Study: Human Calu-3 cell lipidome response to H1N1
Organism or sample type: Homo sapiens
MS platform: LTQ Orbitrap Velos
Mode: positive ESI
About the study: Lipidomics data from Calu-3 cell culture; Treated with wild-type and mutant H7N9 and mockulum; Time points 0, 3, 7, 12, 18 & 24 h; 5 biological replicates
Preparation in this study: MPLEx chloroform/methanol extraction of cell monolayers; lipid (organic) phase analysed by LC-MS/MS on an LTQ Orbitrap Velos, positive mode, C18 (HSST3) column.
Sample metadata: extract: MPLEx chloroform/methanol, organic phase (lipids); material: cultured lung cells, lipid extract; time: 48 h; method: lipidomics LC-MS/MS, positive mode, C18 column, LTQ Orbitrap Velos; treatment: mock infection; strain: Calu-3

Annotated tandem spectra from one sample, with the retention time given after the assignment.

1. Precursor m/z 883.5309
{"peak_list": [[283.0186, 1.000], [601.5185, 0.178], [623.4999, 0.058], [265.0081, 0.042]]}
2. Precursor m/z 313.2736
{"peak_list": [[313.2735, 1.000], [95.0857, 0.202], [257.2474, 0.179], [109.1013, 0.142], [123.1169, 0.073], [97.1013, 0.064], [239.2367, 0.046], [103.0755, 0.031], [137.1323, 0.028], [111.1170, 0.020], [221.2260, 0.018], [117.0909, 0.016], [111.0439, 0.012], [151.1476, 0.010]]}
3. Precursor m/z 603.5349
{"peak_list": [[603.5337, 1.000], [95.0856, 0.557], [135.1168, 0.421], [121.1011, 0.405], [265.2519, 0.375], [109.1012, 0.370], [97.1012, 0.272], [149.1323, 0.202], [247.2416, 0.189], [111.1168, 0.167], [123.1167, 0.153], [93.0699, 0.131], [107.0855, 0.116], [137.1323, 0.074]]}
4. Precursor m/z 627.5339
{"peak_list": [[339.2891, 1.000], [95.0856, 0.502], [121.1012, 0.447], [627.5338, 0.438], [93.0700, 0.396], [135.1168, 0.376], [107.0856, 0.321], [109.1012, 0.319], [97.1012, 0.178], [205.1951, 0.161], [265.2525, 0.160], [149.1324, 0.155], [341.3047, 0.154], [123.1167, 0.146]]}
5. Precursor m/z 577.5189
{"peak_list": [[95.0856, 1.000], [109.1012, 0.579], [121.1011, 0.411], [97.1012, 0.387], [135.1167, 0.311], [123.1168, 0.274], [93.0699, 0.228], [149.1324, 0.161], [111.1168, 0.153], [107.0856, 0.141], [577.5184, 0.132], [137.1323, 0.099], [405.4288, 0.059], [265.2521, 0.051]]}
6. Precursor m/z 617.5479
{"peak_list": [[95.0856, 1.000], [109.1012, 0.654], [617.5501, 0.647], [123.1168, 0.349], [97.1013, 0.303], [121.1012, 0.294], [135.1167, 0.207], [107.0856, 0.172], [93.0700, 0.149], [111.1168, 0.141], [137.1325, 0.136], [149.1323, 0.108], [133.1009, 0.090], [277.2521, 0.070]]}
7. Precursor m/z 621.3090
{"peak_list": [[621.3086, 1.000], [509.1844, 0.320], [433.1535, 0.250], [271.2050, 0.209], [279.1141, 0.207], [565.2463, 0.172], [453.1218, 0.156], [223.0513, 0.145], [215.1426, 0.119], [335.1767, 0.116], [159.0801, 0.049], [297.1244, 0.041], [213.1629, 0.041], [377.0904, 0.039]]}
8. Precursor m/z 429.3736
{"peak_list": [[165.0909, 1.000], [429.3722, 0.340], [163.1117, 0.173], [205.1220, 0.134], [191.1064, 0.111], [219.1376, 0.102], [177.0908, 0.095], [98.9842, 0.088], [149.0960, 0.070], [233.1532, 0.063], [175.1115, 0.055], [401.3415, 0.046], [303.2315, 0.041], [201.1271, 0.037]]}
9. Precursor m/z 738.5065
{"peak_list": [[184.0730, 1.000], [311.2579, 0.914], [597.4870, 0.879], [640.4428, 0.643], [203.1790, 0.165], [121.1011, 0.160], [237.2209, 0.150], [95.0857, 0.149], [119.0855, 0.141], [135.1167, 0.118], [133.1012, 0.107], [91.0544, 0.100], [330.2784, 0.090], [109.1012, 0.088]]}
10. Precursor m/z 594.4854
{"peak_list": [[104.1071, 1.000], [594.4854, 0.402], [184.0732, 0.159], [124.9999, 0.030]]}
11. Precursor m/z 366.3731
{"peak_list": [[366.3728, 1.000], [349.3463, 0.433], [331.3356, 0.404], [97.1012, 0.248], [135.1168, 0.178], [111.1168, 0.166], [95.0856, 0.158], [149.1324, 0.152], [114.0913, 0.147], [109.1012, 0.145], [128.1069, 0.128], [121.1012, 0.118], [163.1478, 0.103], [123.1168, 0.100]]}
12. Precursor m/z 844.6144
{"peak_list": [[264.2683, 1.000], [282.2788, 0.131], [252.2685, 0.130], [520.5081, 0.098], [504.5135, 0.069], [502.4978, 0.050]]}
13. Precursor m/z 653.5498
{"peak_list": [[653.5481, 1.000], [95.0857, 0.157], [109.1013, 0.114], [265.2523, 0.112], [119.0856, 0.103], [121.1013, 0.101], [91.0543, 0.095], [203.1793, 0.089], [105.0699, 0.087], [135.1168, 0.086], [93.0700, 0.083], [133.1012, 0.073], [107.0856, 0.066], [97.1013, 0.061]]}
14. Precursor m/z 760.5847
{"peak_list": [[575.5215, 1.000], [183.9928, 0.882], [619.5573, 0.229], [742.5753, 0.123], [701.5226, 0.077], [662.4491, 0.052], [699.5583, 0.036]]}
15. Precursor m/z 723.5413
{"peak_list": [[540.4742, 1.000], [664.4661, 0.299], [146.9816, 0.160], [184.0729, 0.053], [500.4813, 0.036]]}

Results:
1 (883.5309): Ion C45H81NaO13P+, likely [M+Na]+ of C45H81O13P; structure open. Likely class: Glycerophospholipids. Eluted at 42.3 min.
Assigned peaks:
- 265.0081 = C6H11NaO8P+
- 283.0186 = C6H13NaO9P+
2 (313.2736): The ion is C19H37O3+. Likely class: Glycerolipids. Eluted at 42.0 min.
Assigned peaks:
- 95.0857 = C7H11+
- 97.1013 = C7H13+
- 103.0755 = C5H11O2+
- 109.1013 = C8H13+
- 111.0439 = C6H7O2+
- 111.1170 = C8H15+
- 117.0909 = C6H13O2+
- 123.1169 = C9H15+
- 137.1323 = C10H17+
- 151.1476 = C11H19+
- 221.2260 = C16H29+
- 239.2367 = C16H31O+
- 257.2474 = C16H33O2+
- 313.2735 = precursor
3 (603.5349): Ion C39H71O4+, likely [M+H-H2O]+ of C39H72O5; structure open. Likely class: Glycerolipids. Eluted at 46.2 min.
Assigned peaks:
- 93.0699 = C7H9+
- 95.0856 = C7H11+
- 97.1012 = C7H13+
- 107.0855 = C8H11+
- 109.1012 = C8H13+
- 111.1168 = C8H15+
- 121.1011 = C9H13+
- 123.1167 = C9H15+
- 135.1168 = C10H15+
- 137.1323 = C10H17+
- 149.1323 = C11H17+
- 247.2416 = C18H31+
- 265.2519 = C18H33O+
- 603.5337 = precursor
4 (627.5339): Ion C41H71O4+, likely [M+H-H2O]+ of C41H72O5; structure open. Likely class: Glycerolipids. Confidence 0.96. Eluted at 45.8 min.
Assigned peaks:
- 93.0700 = C7H9+
- 95.0856 = C7H11+
- 97.1012 = C7H13+
- 107.0856 = C8H11+
- 109.1012 = C8H13+
- 121.1012 = C9H13+
- 123.1167 = C9H15+
- 135.1168 = C10H15+
- 149.1324 = C11H17+
- 205.1951 = C15H25+
- 265.2525 = C18H33O+
- 339.2891 = C21H39O3+
- 341.3047 = C21H41O3+
- 627.5338 = precursor
5 (577.5189): The ion is C37H69O4+. Likely class: Glycerolipids. Confidence 1.00. Eluted at 47.4 min.
Assigned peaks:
- 93.0699 = C7H9+
- 95.0856 = C7H11+
- 97.1012 = C7H13+
- 107.0856 = C8H11+
- 109.1012 = C8H13+
- 111.1168 = C8H15+
- 121.1011 = C9H13+
- 123.1168 = C9H15+
- 135.1167 = C10H15+
- 137.1323 = C10H17+
- 149.1324 = C11H17+
- 265.2521 = C18H33O+
- 577.5184 = precursor
6 (617.5479): The ion is C40H73O4+. Likely class: Glycerolipids. Confidence 0.94. Eluted at 49.0 min.
Assigned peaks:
- 93.0700 = C7H9+
- 95.0856 = C7H11+
- 97.1013 = C7H13+
- 107.0856 = C8H11+
- 109.1012 = C8H13+
- 111.1168 = C8H15+
- 121.1012 = C9H13+
- 123.1168 = C9H15+
- 133.1009 = C10H13+
- 135.1167 = C10H15+
- 137.1325 = C10H17+
- 149.1323 = C11H17+
- 277.2521 = C19H33O+
- 617.5501 = precursor
7 (621.3090): Ion C33H51O7P2+, likely [M+H]+ of C33H50O7P2; structure open. Likely class: Benzene and substituted derivatives. Confidence 0.96. Eluted at 44.0 min.
Assigned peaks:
- 159.0801 = C11H11O+
- 213.1629 = C16H21+
- 215.1426 = C15H19O+
- 223.0513 = C11H12O3P+
- 271.2050 = C19H27O+
- 279.1141 = C15H20O3P+
- 297.1244 = C15H22O4P+
- 335.1767 = C19H28O3P+
- 377.0904 = C15H23O7P2+
- 433.1535 = C19H31O7P2+
- 453.1218 = C21H27O7P2+
- 509.1844 = C25H35O7P2+
- 565.2463 = C29H43O7P2+
- 621.3086 = precursor
Ranked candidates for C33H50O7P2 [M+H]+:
- CC(C)(C)c1ccc(OP2OCC3(CO2)COP(=O)(Oc2ccc(C(C)(C)C)cc2C(C)(C)C)OC3)c(C(C)(C)C)c1: 0.30
- CC(C)(C)c1ccc(OP2(=O)OCC3(CO2)COP(=O)(c2ccc(C(C)(C)C)cc2C(C)(C)C)OC3)c(C(C)(C)C)c1 (in silico): 0.04
- not listed: 0.66
8 (429.3736): The ion is C29H49O2+. Likely class: Prenol lipids. Eluted at 42.8 min.
Assigned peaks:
- 149.0960 = C10H13O+
- 163.1117 = C11H15O+
- 165.0909 = C10H13O2+
- 175.1115 = C12H15O+
- 177.0908 = C11H13O2+
- 191.1064 = C12H15O2+
- 205.1220 = C13H17O2+
- 219.1376 = C14H19O2+
- 233.1532 = C15H21O2+
- 303.2315 = C20H31O2+
- 401.3415 = C27H45O2+
- 429.3722 = precursor
9 (738.5065): The ion is C41H73NO8P+. Likely class: Glycerophospholipids. Confidence 1.00. Eluted at 47.3 min.
Assigned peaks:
- 91.0544 = C7H7+
- 95.0857 = C7H11+
- 109.1012 = C8H13+
- 119.0855 = C9H11+
- 121.1011 = C9H13+
- 133.1012 = C10H13+
- 135.1167 = C10H15+
- 184.0730 = C5H15NO4P+
- 203.1790 = C15H23+
- 237.2209 = C16H29O+
- 311.2579 = C19H35O3+
- 330.2784 = C22H36NO+
- 597.4870 = C39H65O4+
10 (594.4854): The ion is C32H69NO6P+. Likely class: Glycerophospholipids. Eluted at 48.6 min.
Assigned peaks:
- 104.1071 = C5H14NO+
- 184.0732 = C5H15NO4P+
- 594.4854 = precursor
11 (366.3731): Ion C24H48NO+, likely [M+H]+ of C24H47NO; structure open. Likely class: Fatty Acyls. Confidence 0.98. Eluted at 43.1 min.
Assigned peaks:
- 95.0856 = C7H11+
- 97.1012 = C7H13+
- 109.1012 = C8H13+
- 111.1168 = C8H15+
- 114.0913 = C6H12NO+
- 121.1012 = C9H13+
- 123.1168 = C9H15+
- 128.1069 = C7H14NO+
- 135.1168 = C10H15+
- 149.1324 = C11H17+
- 163.1478 = C12H19+
- 331.3356 = C24H43+
- 349.3463 = C24H45O+
- 366.3728 = precursor
12 (844.6144): Ion C46H86NO12+, likely [M+H-H2O]+ of C46H87NO13; structure open. Likely class: Sphingolipids. Eluted at 47.9 min.
Assigned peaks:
- 252.2685 = C17H34N+
- 264.2683 = C18H34N+
- 282.2788 = C18H36NO+
- 502.4978 = C34H64NO+
- 504.5135 = C34H66NO+
- 520.5081 = C34H66NO2+
13 (653.5498): The ion is C43H73O4+. Likely class: Glycerolipids. Eluted at 45.5 min.
Assigned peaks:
- 91.0543 = C7H7+
- 93.0700 = C7H9+
- 95.0857 = C7H11+
- 97.1013 = C7H13+
- 105.0699 = C8H9+
- 107.0856 = C8H11+
- 109.1013 = C8H13+
- 119.0856 = C9H11+
- 121.1013 = C9H13+
- 133.1012 = C10H13+
- 135.1168 = C10H15+
- 203.1793 = C15H23+
- 265.2523 = C18H33O+
- 653.5481 = precursor
14 (760.5847): The ion is C42H83NO8P+. Likely class: Glycerophospholipids. Confidence 0.99. Eluted at 44.7 min.
Assigned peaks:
- 183.9928 = C7H5O4P+•
- 742.5753 = C42H81NO7P+
15 (723.5413): [M+Na]+ of SM 34:2;O2, C39H77N2O6P. Eluted at 42.9 min.
Assigned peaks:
- 146.9816 = C2H5NaO4P+
- 540.4742 = C34H63NNaO2+
- 664.4661 = C36H68NNaO6P+
